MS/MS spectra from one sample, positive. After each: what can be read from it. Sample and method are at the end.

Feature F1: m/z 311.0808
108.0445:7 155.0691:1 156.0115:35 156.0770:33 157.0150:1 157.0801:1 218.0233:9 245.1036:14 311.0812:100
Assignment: Neutral formula C12H14N4O4S ([M+H]+); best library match Sulfadimethoxine, SMILES COc1cc(NS(=O)(=O)c2ccc(N)cc2)nc(OC)n1. Observed at 3.9 min.
Peak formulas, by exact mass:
  311.0812 = C12H15N4O4S+ precursor
  245.1036 = C12H13N4O2+ (loss of H2O2S)
  218.0233 = C6H8N3O4S+ from *S(=O)(=O)Nc1cc(OC)nc(OC)n1
  156.0770 = C6H10N3O2+ from *Nc1cc(OC)nc(OC)n1
  156.0115 = C6H6NO2S+ from *S(=O)(=O)c1ccc(N)cc1
  108.0445 = C6H6NO+

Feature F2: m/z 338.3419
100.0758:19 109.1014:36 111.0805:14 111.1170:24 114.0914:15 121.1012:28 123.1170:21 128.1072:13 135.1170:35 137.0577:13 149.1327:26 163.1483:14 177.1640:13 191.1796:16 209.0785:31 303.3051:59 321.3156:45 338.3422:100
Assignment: Tentative: FA 22:1 amide (C22H43NO, [M+H]+). Observed at 8.2 min.
Peak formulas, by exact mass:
  338.3422 = C22H44NO+ precursor
  321.3156 = C22H41O+ (loss of NH3)
  303.3051 = C22H39+ (loss of H2O + NH3)
  177.1640 = C13H21+
  163.1483 = C12H19+
  149.1327 = C11H17+
  135.1170 = C10H15+
  128.1072 = C7H14NO+
  123.1170 = C9H15+
  121.1012 = C9H13+
  114.0914 = C6H12NO+
  111.1170 = C8H15+
  109.1014 = C8H13+

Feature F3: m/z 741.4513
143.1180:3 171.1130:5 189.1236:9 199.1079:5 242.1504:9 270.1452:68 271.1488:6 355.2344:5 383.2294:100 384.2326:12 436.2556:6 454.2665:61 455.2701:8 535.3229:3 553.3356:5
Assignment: No confident match or formula. Observed at 4.7 min.

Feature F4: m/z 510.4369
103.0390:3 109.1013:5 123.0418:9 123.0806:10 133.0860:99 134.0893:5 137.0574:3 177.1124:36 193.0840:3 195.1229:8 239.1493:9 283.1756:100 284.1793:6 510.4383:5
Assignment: Ion C27H60NO7+, likely [M+NH4]+ of C27H56O7; structure open. Confidence 0.91. Observed at 8.1 min.
Peak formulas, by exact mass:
  510.4383 = C27H60NO7+ precursor
  283.1756 = C12H27O7+
  239.1493 = C10H23O6+
  195.1229 = C8H19O5+
  123.0806 = C8H11O+
  109.1013 = C8H13+
Candidates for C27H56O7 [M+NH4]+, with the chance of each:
  CCCCCCCCCCCCCCCOCCOCCOCCOCCOCCOCCO 33%
  CCCCCCCCCCCCCC(C)OCCOCCOCCOCCOCCOCCO (in silico) 6%
  none of these 61%

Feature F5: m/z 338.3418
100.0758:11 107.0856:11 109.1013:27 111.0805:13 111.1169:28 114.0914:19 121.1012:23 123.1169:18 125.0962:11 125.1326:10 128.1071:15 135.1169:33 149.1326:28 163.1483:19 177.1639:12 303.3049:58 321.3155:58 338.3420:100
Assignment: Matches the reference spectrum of FA 22:1 amide: C22H43NO, ion [M+H]+. Double-bond position and branching are not determined. Observed at 8.9 min.
Peak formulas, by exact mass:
  338.3420 = C22H44NO+ precursor
  321.3155 = C22H41O+ (loss of NH3)
  303.3049 = C22H39+ (loss of H2O + NH3)
  177.1639 = C13H21+
  163.1483 = C12H19+
  149.1326 = C11H17+
  135.1169 = C10H15+
  128.1071 = C7H14NO+
  125.1326 = C9H17+
  123.1169 = C9H15+
  121.1012 = C9H13+
  114.0914 = C6H12NO+
  111.1169 = C8H15+
  109.1013 = C8H13+

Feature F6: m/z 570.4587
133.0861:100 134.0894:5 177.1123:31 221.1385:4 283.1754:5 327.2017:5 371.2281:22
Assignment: Ion C29H64NO9+, likely [M+NH4]+ of C29H60O9; structure open. Confidence 0.92. Observed at 8.0 min.
Peak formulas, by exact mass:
  371.2281 = C16H35O9+
  327.2017 = C14H31O8+
  283.1754 = C12H27O7+
  221.1385 = C10H21O5+
  177.1123 = C8H17O4+
  133.0861 = C6H13O3+
Candidates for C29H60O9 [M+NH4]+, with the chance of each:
  CCCCCCCCCCCC(C)OCCOCCOCCOCCOCCOCCOCCOCCO 27%
  CCCCCCCCCCCCCOCCOCCOCCOCCOCCOCCOCCOCCO 18%
  none of these 55%

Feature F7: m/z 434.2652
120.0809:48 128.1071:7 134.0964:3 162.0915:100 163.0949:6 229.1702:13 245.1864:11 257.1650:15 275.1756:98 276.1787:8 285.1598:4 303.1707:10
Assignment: Ion C23H36N3O5+, likely [M+H]+ of C23H35N3O5; structure open. Confidence 0.99. Observed at 5.1 min.
Peak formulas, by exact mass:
  303.1707 = C17H23N2O3+
  275.1756 = C16H23N2O2+
  257.1650 = C16H21N2O+
  245.1864 = C12H25N2O3+
  229.1702 = C15H21N2+
  162.0915 = C10H12NO+
  128.1071 = C7H14NO+

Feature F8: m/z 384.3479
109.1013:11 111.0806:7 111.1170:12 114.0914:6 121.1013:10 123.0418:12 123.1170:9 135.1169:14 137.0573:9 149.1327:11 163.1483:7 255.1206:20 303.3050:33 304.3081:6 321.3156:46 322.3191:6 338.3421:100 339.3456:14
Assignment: Ion C23H46NO3+, likely [M+H]+ of C23H45NO3; structure open. Confidence 0.98. Observed at 8.5 min.
Peak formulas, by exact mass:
  338.3421 = C22H44NO+ (loss of CH2O2)
  321.3156 = C22H41O+ (loss of CH5NO2)
  303.3050 = C22H39+ (loss of CH7NO3)
  163.1483 = C12H19+
  149.1327 = C11H17+
  135.1169 = C10H15+
  123.1170 = C9H15+
  121.1013 = C9H13+
  114.0914 = C6H12NO+
  111.1170 = C8H15+
  111.0806 = C7H11O+
  109.1013 = C8H13+

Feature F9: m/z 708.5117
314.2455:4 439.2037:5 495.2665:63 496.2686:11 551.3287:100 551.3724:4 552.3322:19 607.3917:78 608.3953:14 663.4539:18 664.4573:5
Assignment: No confident match or formula. Observed at 8.8 min.

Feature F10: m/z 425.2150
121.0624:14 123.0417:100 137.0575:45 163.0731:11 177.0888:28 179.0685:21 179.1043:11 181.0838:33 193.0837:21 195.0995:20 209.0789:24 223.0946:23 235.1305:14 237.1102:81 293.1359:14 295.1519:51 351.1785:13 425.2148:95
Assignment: Ion C20H34NaO8+, likely [M+Na]+ of C20H34O8; structure open. Confidence 0.91. Observed at 10.7 min.
Peak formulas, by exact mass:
  425.2148 = C20H34NaO8+ precursor
  351.1785 = C17H28NaO6+ (loss of C3H6O2)
  295.1519 = C14H24NaO5+
  293.1359 = C14H22NaO5+
  237.1102 = C11H18NaO4+
  235.1305 = C12H20NaO3+
  223.0946 = C10H16NaO4+
  209.0789 = C9H14NaO4+
  195.0995 = C9H16NaO3+
  193.0837 = C9H14NaO3+
  181.0838 = C8H14NaO3+
  179.1043 = C9H16NaO2+
  179.0685 = C8H12NaO3+
  177.0888 = C9H14NaO2+
  163.0731 = C8H12NaO2+
  137.0575 = C6H10NaO2+
  123.0417 = C5H8NaO2+
  121.0624 = C6H10NaO+

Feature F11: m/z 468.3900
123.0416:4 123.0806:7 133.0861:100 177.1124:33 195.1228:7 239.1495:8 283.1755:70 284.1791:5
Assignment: Ion C24H54NO7+, likely [M+NH4]+ of C24H50O7; structure open. Confidence 0.95. Observed at 7.8 min.
Peak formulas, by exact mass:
  283.1755 = C12H27O7+
  239.1495 = C10H23O6+
  195.1228 = C8H19O5+
  123.0806 = C8H11O+
Candidates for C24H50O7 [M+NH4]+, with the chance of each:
  Hexaethylene glycol monododecyl ether, CCCCCCCCCCCCOCCOCCOCCOCCOCCOCCO 30%
  CCCCCCCCCCC(C)OCCOCCOCCOCCOCCOCCO (in silico) 7%
  CC(C)CC(C)CC(CC(C)C)OCCOCCOCCOCCOCCOCCO 7%
  none of these 56%

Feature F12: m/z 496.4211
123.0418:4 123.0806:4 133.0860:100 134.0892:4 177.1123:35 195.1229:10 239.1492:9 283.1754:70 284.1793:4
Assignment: Ion C26H58NO7+, likely [M+NH4]+ of C26H54O7; structure open. Confidence 0.94. Observed at 8.3 min.
Peak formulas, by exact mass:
  283.1754 = C12H27O7+
  239.1492 = C10H23O6+
  195.1229 = C8H19O5+
Candidates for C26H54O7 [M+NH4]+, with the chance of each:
  3,6,9,12,15,18-Hexaoxadotriacontan-1-ol, CCCCCCCCCCCCCCOCCOCCOCCOCCOCCOCCO 43%
  CCCCCCCCCCCCC(C)OCCOCCOCCOCCOCCOCCO (in silico) 7%
  none of these 50%

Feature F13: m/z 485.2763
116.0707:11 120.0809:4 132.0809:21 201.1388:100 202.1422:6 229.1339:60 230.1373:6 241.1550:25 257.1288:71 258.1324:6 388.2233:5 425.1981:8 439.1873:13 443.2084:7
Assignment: Ion C26H37N4O5+, likely [M+H]+ of C26H36N4O5; structure open. Class: Carboxylic acids and derivatives. Confidence 0.94. Observed at 3.7 min.
Peak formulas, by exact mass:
  388.2233 = C21H30N3O4+ (loss of C5H7NO)
  257.1288 = C15H17N2O2+
  241.1550 = C12H21N2O3+
  229.1339 = C14H17N2O+
  201.1388 = C13H17N2+
  132.0809 = C9H10N+
  116.0707 = C5H10NO2+

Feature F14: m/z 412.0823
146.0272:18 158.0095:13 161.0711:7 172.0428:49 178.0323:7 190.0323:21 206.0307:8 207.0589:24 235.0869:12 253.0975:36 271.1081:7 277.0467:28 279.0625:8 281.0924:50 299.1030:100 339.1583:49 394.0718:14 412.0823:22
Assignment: No annotation. Observed at 5.5 min.

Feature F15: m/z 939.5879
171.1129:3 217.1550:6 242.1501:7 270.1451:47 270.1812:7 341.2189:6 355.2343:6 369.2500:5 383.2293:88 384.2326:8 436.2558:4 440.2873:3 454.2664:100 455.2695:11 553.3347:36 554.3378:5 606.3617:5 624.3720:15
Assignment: Unknown. Observed at 5.4 min.

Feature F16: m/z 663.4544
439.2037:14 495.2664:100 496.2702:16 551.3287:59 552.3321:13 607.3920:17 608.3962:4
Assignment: [M+H]+, C42H63O4P, CC(C)(C)c1ccc(OP(=O)(Oc2ccc(C(C)(C)C)cc2C(C)(C)C)Oc2ccc(C(C)(C)C)cc2C(C)(C)C)c(C(C)(C)C)c1, Tris(2,4-di-tert-butylphenyl)phosphate [level 2] A positional isomer or stereoisomer could give the same spectrum. Observed at 8.6 min.
Peak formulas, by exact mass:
  607.3920 = C38H56O4P+ (loss of C4H8)
  551.3287 = C34H48O4P+
  495.2664 = C30H40O4P+
  439.2037 = C26H32O4P+

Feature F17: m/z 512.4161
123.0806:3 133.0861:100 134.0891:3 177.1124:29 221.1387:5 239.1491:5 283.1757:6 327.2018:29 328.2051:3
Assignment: Ion C26H58NO8+, likely [M+NH4]+ of C26H54O8; structure open. Confidence 0.96. Observed at 7.8 min.
Peak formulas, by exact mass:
  327.2018 = C14H31O8+
  283.1757 = C12H27O7+
  239.1491 = C10H23O6+
  221.1387 = C10H21O5+
  177.1124 = C8H17O4+
  133.0861 = C6H13O3+
Candidates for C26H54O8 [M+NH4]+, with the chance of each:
  Dodecylheptaglycol, CCCCCCCCCCCCOCCOCCOCCOCCOCCOCCOCCO 38%
  CCCCCCCCCCC(C)OCCOCCOCCOCCOCCOCCOCCO (in silico) 4%
  CCCCCCCC(CCCC)OCCOCCOCCOCCOCCOCCOCCO 4%
  none of these 54%

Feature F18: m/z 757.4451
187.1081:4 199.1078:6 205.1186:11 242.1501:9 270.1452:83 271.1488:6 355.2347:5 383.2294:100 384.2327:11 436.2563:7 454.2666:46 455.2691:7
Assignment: No confident match or formula. Observed at 4.2 min.

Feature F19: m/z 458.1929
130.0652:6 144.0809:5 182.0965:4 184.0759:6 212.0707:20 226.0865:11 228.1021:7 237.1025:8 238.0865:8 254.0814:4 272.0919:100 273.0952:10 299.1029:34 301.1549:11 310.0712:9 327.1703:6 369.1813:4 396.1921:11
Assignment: Ion C23H28N3O7+, likely [M+H]+ of C23H27N3O7; structure open. Confidence 0.99. Observed at 4.7 min.
Peak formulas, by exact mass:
  396.1921 = C22H26N3O4+ (loss of CH2O3)
  369.1813 = C21H25N2O4+ (loss of C2H3NO3)
  327.1703 = C19H23N2O3+
  310.0712 = C17H12NO5+
  301.1549 = C17H21N2O3+
  299.1029 = C16H15N2O4+
  272.0919 = C15H14NO4+
  254.0814 = C15H12NO3+
  238.0865 = C15H12NO2+
  237.1025 = C15H13N2O+
  228.1021 = C14H14NO2+
  226.0865 = C14H12NO2+
  212.0707 = C13H10NO2+
  184.0759 = C12H10NO+
  182.0965 = C13H12N+
  144.0809 = C10H10N+
  130.0652 = C9H8N+

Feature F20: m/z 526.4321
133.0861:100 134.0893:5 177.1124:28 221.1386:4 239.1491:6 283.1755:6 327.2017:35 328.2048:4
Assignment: Ion C27H60NO8+, likely [M+NH4]+ of C27H56O8; structure open. Confidence 0.98. Observed at 8.0 min.
Peak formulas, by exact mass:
  327.2017 = C14H31O8+
  283.1755 = C12H27O7+
  239.1491 = C10H23O6+
Candidates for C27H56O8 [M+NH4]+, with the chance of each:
  CCCCCCCCCCCCCOCCOCCOCCOCCOCCOCCOCCO 17%
  CCCCCCCCCCCC(C)OCCOCCOCCOCCOCCOCCOCCO (in silico) 9%
  none of these 74%

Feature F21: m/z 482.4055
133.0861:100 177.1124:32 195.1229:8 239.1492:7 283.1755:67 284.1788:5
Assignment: Ion C25H56NO7+, likely [M+NH4]+ of C25H52O7; structure open. Confidence 0.90. Observed at 8.1 min.
Peak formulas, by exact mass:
  283.1755 = C12H27O7+
  239.1492 = C10H23O6+
  195.1229 = C8H19O5+
Candidates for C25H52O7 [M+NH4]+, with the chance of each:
  CCCCCCCCCCCCCOCCOCCOCCOCCOCCOCCO 24%
  CCCCCCCCCCCC(C)OCCOCCOCCOCCOCCOCCO (in silico) 8%
  none of these 68%

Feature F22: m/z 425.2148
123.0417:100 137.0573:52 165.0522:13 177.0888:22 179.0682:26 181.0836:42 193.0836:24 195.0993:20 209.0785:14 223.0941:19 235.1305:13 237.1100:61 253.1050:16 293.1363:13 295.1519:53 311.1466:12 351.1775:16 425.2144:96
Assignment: Ion C20H34NaO8+, likely [M+Na]+ of C20H34O8; structure open. Confidence 0.92. Observed at 9.9 min.
Peak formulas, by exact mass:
  425.2144 = C20H34NaO8+ precursor
  351.1775 = C17H28NaO6+ (loss of C3H6O2)
  311.1466 = C14H24NaO6+
  295.1519 = C14H24NaO5+
  293.1363 = C14H22NaO5+
  253.1050 = C11H18NaO5+
  237.1100 = C11H18NaO4+
  235.1305 = C12H20NaO3+
  223.0941 = C10H16NaO4+
  209.0785 = C9H14NaO4+
  195.0993 = C9H16NaO3+
  193.0836 = C9H14NaO3+
  181.0836 = C8H14NaO3+
  179.0682 = C8H12NaO3+
  177.0888 = C9H14NaO2+
  165.0522 = C7H10NaO3+
  137.0573 = C6H10NaO2+
  123.0417 = C5H8NaO2+

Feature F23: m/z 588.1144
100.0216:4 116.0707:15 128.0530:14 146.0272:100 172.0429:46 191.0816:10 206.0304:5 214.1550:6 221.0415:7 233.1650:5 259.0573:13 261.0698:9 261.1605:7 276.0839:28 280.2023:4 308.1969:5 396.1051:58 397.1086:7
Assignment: Unassigned. Observed at 3.8 min.

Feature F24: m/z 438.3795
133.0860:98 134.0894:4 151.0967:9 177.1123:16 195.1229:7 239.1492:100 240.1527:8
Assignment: Ion C23H52NO6+, likely [M+NH4]+ of C23H48O6; structure open. Class: Organooxygen compounds. Confidence 0.92. Observed at 8.1 min.
Peak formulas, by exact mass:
  239.1492 = C10H23O6+
  195.1229 = C8H19O5+
  151.0967 = C6H15O4+
Candidates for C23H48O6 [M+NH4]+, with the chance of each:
  2-[2-[2-[2-(2-tridecoxyethoxy)ethoxy]ethoxy]ethoxy]ethanol, CCCCCCCCCCCCCOCCOCCOCCOCCOCCO 13%
  CCCCCCCCCCCC(C)OCCOCCOCCOCCOCCO (in silico) 12%
  none of these 75%

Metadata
Organism or sample type: Brevibacillus sp. BC25
Mass spectrometer: Q Exactive
Preparation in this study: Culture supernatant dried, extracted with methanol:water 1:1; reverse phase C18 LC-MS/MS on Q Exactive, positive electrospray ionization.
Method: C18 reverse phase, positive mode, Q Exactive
Extract: methanol-water (1:1)
Medium: R2A
Material: culture supernatant
Strain: Brevibacillus sp. BC25
Study: Populus trees 153 microbial isolates
